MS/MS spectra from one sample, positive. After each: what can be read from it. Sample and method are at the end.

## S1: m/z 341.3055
33-100%: [341.3063 [precursor]; 57.0704 [C4H9+]; 71.0859 [C5H11+]]
8-33%: [85.1015 [C6H13+]; 95.0857 [C7H11+]; 81.0702 [C6H9+]; 109.1016 [C8H13+]; 83.0859 [C6H11+]; 69.0701 [C5H9+]]
0-8%: [97.1014 [C7H13+]]
Call: Ion formula C21H41O3+; adduct and structure open. Eluted at 430 s.

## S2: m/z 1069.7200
33-100%: [104.1071 [C5H14NO+]]
8-33%: [487.2802; 546.3541; 86.0966 [C5H12N+]; 146.9819 [C2H5NaO4P+]]
0-8%: [341.3064]
Call: Ion formula C52H108N2NaO14P2+; adduct and structure open. Class: Glycerophospholipids. Eluted at 411 s.

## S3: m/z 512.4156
33-100%: [89.0599 [C4H9O2+]; 133.0862 [C6H13O3+]]
8-33%: [327.2032 [C14H31O8+ (C12H27N lost)]; 177.1128 [C8H17O4+]]
0-8%: [339.2886]
Call: C26H58NO8+; most likely C26H54O8 as [M+NH4]+. No structure assigned. Class: Organooxygen compounds. Eluted at 418 s.
Possible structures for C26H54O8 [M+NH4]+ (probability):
  Dodecylheptaglycol, CCCCCCCCCCCCOCCOCCOCCOCCOCCOCCOCCO: 0.30
  CCCCCCCCCCC(C)OCCOCCOCCOCCOCCOCCOCCO (in silico): 0.05
  none of these: 0.65

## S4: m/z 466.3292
33-100%: [294.3155 [C20H40N+ (C3H9O6P lost)]; 312.3260 [C20H42NO+ (C3H7O5P lost)]]
8-33%: [448.3190 [C23H47NO5P+ (H2O lost)]; 466.3300 [precursor]; 84.0810 [C5H10N+]; 295.3187]
0-8%: [155.0105 [C3H8O5P+]; 392.2925 [C20H43NO4P+ (C3H6O2 lost)]]
Call: C23H49NO6P+; most likely C23H48NO6P as [M+H]+. No structure assigned. Class: Glycerophospholipids. Eluted at 419 s.

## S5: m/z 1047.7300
33-100%: [184.0736 [C5H15NO4P+]; 104.1072 [C5H14NO+]]
8-33%: [524.3721; 86.0966 [C5H12N+]]
0-8%: [506.3623; 125.0004 [C2H6O4P+]; 60.0814 [C3H10N+]]
Call: Ion formula C52H109N2O14P2+; adduct and structure open. Class: Glycerophospholipids. Eluted at 412 s.

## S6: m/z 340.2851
33-100%: [340.2860 [precursor]; 60.0449 [C2H6NO+]]
8-33%: [83.0859 [C6H11+]; 95.0857 [C7H11+]; 298.2742 [C18H36NO2+ (C2H2O lost)]; 109.1014 [C8H13+]; 69.0702 [C5H9+]; 81.0701 [C6H9+]; 280.2644 [C18H34NO+ (C2H4O2 lost)]; 97.1015 [C7H13+]]
Call: Ion formula C20H38NO3+; adduct and structure open. Eluted at 432 s.

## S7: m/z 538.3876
33-100%: [184.0735 [C5H15NO4P+]; 104.1070 [C5H14NO+]]
8-33%: [86.0966 [C5H12N+]; 538.3880 [precursor]]
0-8%: [284.2697]
Call: Level 3: LPC 19:0 | C27H56NO7P | [M+H]+. The spectrum gives chain length, not branching or attachment site. Eluted at 430 s.

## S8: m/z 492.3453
33-100%: [320.3314 [C22H42N+ (C3H9O6P lost)]; 338.3418 [C22H44NO+ (C3H7O5P lost)]]
8-33%: [492.3465 [precursor]; 474.3362 [C25H49NO5P+ (H2O lost)]; 155.0107 [C3H8O5P+]; 81.0700 [C6H9+]; 418.3080 [C22H45NO4P+ (C3H6O2 lost)]; 95.0855 [C7H11+]; 321.3351; 83.0857 [C6H11+]]
Call: Lipid LPE O-20:2 (C25H50NO6P, [M+H]+); chains and positions are not fixed. Eluted at 427 s.

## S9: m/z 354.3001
33-100%: [354.3014 [precursor]]
8-33%: [308.2953 [C20H38NO+ (CH2O2 lost)]]
0-8%: [256.0241; 227.9360; 98.0967 [C6H12N+]; 332.0418; 284.9801; 67.0545 [C5H7+]; 60.0450 [C2H6NO+]; 57.0704 [C4H9+]]
Call: Ion formula C21H40NO3+; adduct and structure open. Eluted at 414 s.
Possible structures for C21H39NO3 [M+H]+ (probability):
  2-amino-2-methyl-3-oxoicos-11-enoic acid, CCCCCCCCC=CCCCCCCCC(=O)C(C)(N)C(=O)O: 0.09
  CCC(CCCC(C)CCCC(C)C)CCN1C(=O)CCC1C(=O)O: 0.03
  none of these: 0.88

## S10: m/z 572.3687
33-100%: [104.1071 [C5H14NO+]]
8-33%: [513.2971 [C25H47NaO7P+ (C3H9N lost)]; 146.9824 [C2H5NaO4P+]; 86.0965 [C5H12N+]; 140.0683 [C5H11NNaO2+]]
Call: C28H56NNaO7P+; most likely C28H56NO7P as [M+Na]+. No structure assigned. Eluted at 420 s.

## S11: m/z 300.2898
33-100%: [62.0605 [C2H8NO+]]
8-33%: [300.2902 [precursor]; 283.2645 [C18H35O2+ (NH3 lost)]; 57.0704 [C4H9+]]
0-8%: [71.0860 [C5H11+]; 85.1014 [C6H13+]]
Call: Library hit: Palmitoylethanolamide; C18H37NO2; [M+H]+; CCCCCCCCCCCCCCCC(=O)NCCO. Chain, branch and double-bond positions are not determined. Eluted at 433 s.

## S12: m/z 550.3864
33-100%: [184.0735 [C5H15NO4P+]; 104.1071 [C5H14NO+]]
8-33%: [86.0966 [C5H12N+]; 550.3882 [precursor]; 124.9999 [C2H6O4P+]]
0-8%: [532.3734; 60.0812 [C3H10N+]]
Call: LPC 20:1, C28H56NO7P, [M+H]+; lysophosphatidylcholine by its class-specific fragments. The chain is known only by its carbons and double bonds. Eluted at 419 s.

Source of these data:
Source: Mus musculus
MS platform: Q Exactive
Sample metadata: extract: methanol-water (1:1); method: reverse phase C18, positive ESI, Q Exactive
Data set: ABX 3D Mouse Plates 1-16
MassIVE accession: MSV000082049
